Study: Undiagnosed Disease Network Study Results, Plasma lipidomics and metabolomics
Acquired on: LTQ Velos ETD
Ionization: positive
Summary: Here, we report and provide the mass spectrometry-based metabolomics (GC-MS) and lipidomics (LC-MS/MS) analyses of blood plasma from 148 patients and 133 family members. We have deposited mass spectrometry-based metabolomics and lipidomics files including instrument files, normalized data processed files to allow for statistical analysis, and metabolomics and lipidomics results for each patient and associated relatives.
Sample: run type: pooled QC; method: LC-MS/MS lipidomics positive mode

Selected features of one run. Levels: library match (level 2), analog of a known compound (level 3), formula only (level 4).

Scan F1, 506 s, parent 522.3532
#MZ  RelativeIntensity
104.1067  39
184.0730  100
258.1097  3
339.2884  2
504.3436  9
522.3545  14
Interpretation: Main product ions: 504.3436 C26H51NO6P+, 184.0730 C5H15NO4P+, 104.1067 C5H14NO+. Fragments are those of a lysophosphatidylcholine. Mass fits LPC 18:1, C26H52NO7P, as [M+H]+.

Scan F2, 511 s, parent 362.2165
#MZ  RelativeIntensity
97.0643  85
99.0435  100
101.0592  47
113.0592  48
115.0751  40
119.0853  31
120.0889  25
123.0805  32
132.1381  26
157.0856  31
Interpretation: Fragments: 123.0805 C8H11O+, 115.0751 C6H11O2+, 113.0592 C6H9O2+, 101.0592 C5H9O2+, 99.0435 C5H7O2+, 97.0643 C6H9O+. Composition C17H32NO7+; not identified further. (p = 0.97)

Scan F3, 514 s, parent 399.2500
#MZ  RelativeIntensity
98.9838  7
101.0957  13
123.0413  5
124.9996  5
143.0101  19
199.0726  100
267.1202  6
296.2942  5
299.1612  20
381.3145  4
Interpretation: C18H39O7P, [M+H]+: Tri(butoxyethyl)phosphate or an isomer (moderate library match). CCCCOCCOP(=O)(OCCOCCCC)OCCOCCCC

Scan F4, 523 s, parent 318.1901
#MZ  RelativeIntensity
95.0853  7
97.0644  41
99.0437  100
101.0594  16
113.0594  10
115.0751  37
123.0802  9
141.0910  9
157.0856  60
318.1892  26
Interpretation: Main product ions: 157.0856 C8H13O3+, 115.0751 C6H11O2+, 113.0594 C6H9O2+, 101.0594 C5H9O2+, 99.0437 C5H7O2+, 97.0644 C6H9O+. Composition C15H28NO6+; not identified further. (p = 0.99)

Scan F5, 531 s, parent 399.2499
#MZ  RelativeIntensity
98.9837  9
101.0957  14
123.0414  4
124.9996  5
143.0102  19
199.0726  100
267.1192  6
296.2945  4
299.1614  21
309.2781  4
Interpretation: Assigned ions: 299.1614 C12H28O6P+, 199.0726 C6H16O5P+, 143.0102 C2H8O5P+, 101.0957 C6H13O+. [M+H]+ of C18H39O7P. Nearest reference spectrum Tri(butoxyethyl)phosphate, CCCCOCCOP(=O)(OCCOCCCC)OCCOCCCC; the fit is partial, so an isomer is as likely.

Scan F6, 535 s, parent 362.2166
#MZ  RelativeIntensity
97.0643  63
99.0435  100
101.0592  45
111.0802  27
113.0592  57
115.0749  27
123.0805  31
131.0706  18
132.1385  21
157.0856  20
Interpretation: Assigned ions: 123.0805 C8H11O+, 115.0749 C6H11O2+, 113.0592 C6H9O2+, 101.0592 C5H9O2+, 99.0435 C5H7O2+, 97.0643 C6H9O+. Composition C17H32NO7+; not identified further. (p = 0.97)

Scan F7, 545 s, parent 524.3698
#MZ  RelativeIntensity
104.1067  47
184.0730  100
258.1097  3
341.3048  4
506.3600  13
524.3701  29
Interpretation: Fragment formulas: 506.3600 C26H53NO6P+, 184.0730 C5H15NO4P+, 104.1067 C5H14NO+. Lipid: LPC 18:0 (C26H54NO7P, [M+H]+). The spectrum gives chain length, not branching or attachment site.

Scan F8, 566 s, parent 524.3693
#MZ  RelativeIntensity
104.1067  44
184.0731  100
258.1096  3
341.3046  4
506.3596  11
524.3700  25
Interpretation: Assigned ions: 506.3596 C26H53NO6P+, 184.0731 C5H15NO4P+, 104.1067 C5H14NO+. Level 3: LPC 18:0 | C26H54NO7P | [M+H]+. The spectrum gives chain length, not branching or attachment site.

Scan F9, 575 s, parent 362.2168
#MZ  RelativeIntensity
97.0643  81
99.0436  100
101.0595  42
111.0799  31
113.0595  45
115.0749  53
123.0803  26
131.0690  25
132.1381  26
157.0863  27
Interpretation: Fragments: 115.0749 C6H11O2+, 113.0595 C6H9O2+, 99.0436 C5H7O2+, 97.0643 C6H9O+. Composition C17H32NO7+; not identified further. (p = 0.97)

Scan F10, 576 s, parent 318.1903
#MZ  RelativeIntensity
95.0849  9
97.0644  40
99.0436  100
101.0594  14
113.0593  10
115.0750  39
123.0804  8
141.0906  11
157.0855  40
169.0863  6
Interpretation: Peaks explained: 157.0855 C8H13O3+, 115.0750 C6H11O2+, 99.0436 C5H7O2+, 97.0644 C6H9O+. Composition C15H28NO6+; not identified further. (p = 0.98)

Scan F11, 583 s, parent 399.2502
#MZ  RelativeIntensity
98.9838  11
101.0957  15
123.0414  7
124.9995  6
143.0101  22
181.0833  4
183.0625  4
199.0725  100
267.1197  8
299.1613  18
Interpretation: Assigned ions: 299.1613 C12H28O6P+, 199.0725 C6H16O5P+, 143.0101 C2H8O5P+, 124.9995 C2H6O4P+. C18H39O7P, [M+H]+: Tri(butoxyethyl)phosphate or an isomer (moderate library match). CCCCOCCOP(=O)(OCCOCCCC)OCCOCCCC

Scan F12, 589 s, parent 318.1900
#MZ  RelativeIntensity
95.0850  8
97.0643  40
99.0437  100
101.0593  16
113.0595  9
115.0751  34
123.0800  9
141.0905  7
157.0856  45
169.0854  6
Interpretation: Fragments: 157.0856 C8H13O3+, 115.0751 C6H11O2+, 99.0437 C5H7O2+, 97.0643 C6H9O+. C15H28NO6+; most likely C15H24O6 as [M+NH4]+. No structure assigned. (p = 0.93)

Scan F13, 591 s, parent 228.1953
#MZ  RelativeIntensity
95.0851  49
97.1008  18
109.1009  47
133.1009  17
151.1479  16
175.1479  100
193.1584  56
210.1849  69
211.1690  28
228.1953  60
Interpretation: Assigned ions: 211.1690 C13H23O2+, 210.1849 C13H24NO+, 193.1584 C13H21O+, 175.1479 C13H19+, 109.1009 C8H13+, 95.0851 C7H11+. Composition C13H26NO2+; not identified further. (p = 1.00)

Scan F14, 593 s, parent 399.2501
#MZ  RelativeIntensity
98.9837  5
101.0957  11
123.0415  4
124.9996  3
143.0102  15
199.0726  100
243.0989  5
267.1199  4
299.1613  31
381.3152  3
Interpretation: Fragment formulas: 299.1613 C12H28O6P+, 199.0726 C6H16O5P+, 143.0102 C2H8O5P+, 101.0957 C6H13O+. C18H39O7P, [M+H]+: Tri(butoxyethyl)phosphate or an isomer (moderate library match). CCCCOCCOP(=O)(OCCOCCCC)OCCOCCCC

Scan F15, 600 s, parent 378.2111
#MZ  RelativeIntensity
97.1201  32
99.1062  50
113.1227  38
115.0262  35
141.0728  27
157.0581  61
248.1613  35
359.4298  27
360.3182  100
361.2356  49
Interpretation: Not annotated.

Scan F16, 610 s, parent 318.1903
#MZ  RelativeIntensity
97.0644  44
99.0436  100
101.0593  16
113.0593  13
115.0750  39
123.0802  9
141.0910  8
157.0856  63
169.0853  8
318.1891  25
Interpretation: Main product ions: 157.0856 C8H13O3+, 99.0436 C5H7O2+, 97.0644 C6H9O+. Composition C15H28NO6+; not identified further. (p = 0.99)

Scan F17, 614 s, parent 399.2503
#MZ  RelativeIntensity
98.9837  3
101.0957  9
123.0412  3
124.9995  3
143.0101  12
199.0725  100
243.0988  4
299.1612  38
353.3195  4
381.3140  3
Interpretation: Fragments: 299.1612 C12H28O6P+, 199.0725 C6H16O5P+, 143.0101 C2H8O5P+. Neutral formula C18H39O7P ([M+H]+); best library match Tri(butoxyethyl)phosphate, SMILES CCCCOCCOP(=O)(OCCOCCCC)OCCOCCCC. Regioisomers cannot be ruled out by MS2.

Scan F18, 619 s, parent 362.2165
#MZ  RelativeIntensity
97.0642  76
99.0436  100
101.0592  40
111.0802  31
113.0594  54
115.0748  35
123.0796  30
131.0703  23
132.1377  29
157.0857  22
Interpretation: Fragments: 99.0436 C5H7O2+, 97.0642 C6H9O+. Composition C17H32NO7+; not identified further. (p = 0.97)

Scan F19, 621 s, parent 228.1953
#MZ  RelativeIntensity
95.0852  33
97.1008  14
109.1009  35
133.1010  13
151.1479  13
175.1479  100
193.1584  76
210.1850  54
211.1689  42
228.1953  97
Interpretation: Main product ions: 211.1689 C13H23O2+, 210.1850 C13H24NO+, 193.1584 C13H21O+, 175.1479 C13H19+. Composition C13H26NO2+; not identified further. (p = 1.00)

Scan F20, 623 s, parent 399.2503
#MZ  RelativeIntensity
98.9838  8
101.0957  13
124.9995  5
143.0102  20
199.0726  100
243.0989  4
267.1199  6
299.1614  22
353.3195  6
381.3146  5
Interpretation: Peaks explained: 299.1614 C12H28O6P+, 199.0726 C6H16O5P+, 143.0102 C2H8O5P+, 124.9995 C2H6O4P+, 101.0957 C6H13O+, 98.9838 H4O4P+. [M+H]+ of C18H39O7P. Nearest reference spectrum Tri(butoxyethyl)phosphate, O(CCCC)CCOP(=O)(OCCOCCCC)OCCOCCCC; the fit is partial, so an isomer is as likely.

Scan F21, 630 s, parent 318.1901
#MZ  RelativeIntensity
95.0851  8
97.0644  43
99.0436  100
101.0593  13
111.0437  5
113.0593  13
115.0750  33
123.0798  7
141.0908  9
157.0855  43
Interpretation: Fragments: 157.0855 C8H13O3+, 115.0750 C6H11O2+, 99.0436 C5H7O2+, 97.0644 C6H9O+. Composition C15H28NO6+; not identified further. (p = 0.99)

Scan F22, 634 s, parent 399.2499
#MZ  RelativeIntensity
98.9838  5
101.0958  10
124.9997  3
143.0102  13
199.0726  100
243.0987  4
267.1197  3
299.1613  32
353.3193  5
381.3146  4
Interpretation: Assigned ions: 299.1613 C12H28O6P+, 199.0726 C6H16O5P+. C18H39O7P, [M+H]+: Tri(butoxyethyl)phosphate or an isomer (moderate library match). CCCCOCCOP(=O)(OCCOCCCC)OCCOCCCC

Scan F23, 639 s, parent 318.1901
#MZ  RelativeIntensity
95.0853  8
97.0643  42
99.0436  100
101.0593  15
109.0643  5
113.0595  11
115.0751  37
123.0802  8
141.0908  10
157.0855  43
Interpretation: Fragments: 157.0855 C8H13O3+, 115.0751 C6H11O2+, 113.0595 C6H9O2+, 101.0593 C5H9O2+, 99.0436 C5H7O2+, 97.0643 C6H9O+. Composition C15H28NO6+; not identified further. (p = 0.98)

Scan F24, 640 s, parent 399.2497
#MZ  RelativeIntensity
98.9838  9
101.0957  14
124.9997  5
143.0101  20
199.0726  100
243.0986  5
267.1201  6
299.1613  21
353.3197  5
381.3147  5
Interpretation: Fragment formulas: 299.1613 C12H28O6P+, 199.0726 C6H16O5P+. C18H39O7P, [M+H]+: Tri(butoxyethyl)phosphate or an isomer (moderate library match). CCCCOCCOP(=O)(OCCOCCCC)OCCOCCCC

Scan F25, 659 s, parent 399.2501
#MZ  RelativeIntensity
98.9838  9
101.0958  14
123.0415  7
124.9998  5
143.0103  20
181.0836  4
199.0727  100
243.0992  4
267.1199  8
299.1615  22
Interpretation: Peaks explained: 299.1615 C12H28O6P+, 199.0727 C6H16O5P+, 143.0103 C2H8O5P+, 124.9998 C2H6O4P+, 101.0958 C6H13O+, 98.9838 H4O4P+. Tentative: Tri(butoxyethyl)phosphate (C18H39O7P, [M+H]+), O(CCCC)CCOP(=O)(OCCOCCCC)OCCOCCCC, or a close isomer.

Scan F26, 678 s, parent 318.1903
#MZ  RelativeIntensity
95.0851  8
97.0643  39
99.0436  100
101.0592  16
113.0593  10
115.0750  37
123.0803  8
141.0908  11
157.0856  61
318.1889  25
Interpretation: Fragments: 157.0856 C8H13O3+, 141.0908 C8H13O2+, 115.0750 C6H11O2+, 101.0592 C5H9O2+, 99.0436 C5H7O2+, 97.0643 C6H9O+. Composition C15H28NO6+; not identified further. (p = 0.99)

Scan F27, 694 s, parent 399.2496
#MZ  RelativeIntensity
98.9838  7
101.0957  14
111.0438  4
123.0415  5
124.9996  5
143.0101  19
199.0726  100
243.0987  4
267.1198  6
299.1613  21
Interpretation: Assigned ions: 299.1613 C12H28O6P+, 199.0726 C6H16O5P+, 143.0101 C2H8O5P+, 101.0957 C6H13O+. C18H39O7P, [M+H]+: Tri(butoxyethyl)phosphate or an isomer (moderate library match). O(CCCC)CCOP(=O)(OCCOCCCC)OCCOCCCC

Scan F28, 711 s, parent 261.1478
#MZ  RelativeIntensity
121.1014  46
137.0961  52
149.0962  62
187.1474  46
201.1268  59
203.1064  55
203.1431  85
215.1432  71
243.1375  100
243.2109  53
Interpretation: Main product ions: 243.1375 C16H19O2+, 215.1432 C15H19O+, 203.1431 C14H19O+, 203.1064 C13H15O2+, 201.1268 C14H17O+, 149.0962 C10H13O+. Composition C16H21O3+; not identified further. (p = 0.99)

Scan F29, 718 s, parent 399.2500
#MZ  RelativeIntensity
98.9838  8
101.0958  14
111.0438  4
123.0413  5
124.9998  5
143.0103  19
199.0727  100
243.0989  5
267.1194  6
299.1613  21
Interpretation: Level 3: C18H39O7P | [M+H]+ | Tri(butoxyethyl)phosphate or isomer | CCCCOCCOP(=O)(OCCOCCCC)OCCOCCCC

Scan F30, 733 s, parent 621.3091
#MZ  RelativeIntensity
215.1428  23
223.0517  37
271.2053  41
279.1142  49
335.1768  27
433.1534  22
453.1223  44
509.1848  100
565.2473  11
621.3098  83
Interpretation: Fragments: 509.1848 C25H35O7P2+, 279.1142 C15H20O3P+. C33H51O7P2+; most likely C33H50O7P2 as [M+H]+. No structure assigned. (p = 0.96).
Structure candidates for C33H50O7P2 [M+H]+, most likely first: CC(C)(C)c1ccc(OP2OCC3(CO2)COP(=O)(Oc2ccc(C(C)(C)C)cc2C(C)(C)C)OC3)c(C(C)(C)C)c1 0.30 | CC(C)(C)c1ccc(OP2(=O)OCC3(CO2)COP(=O)(c2ccc(C(C)(C)C)cc2C(C)(C)C)OC3)c(C(C)(C)C)c1 (in silico) 0.04 | not listed 0.66
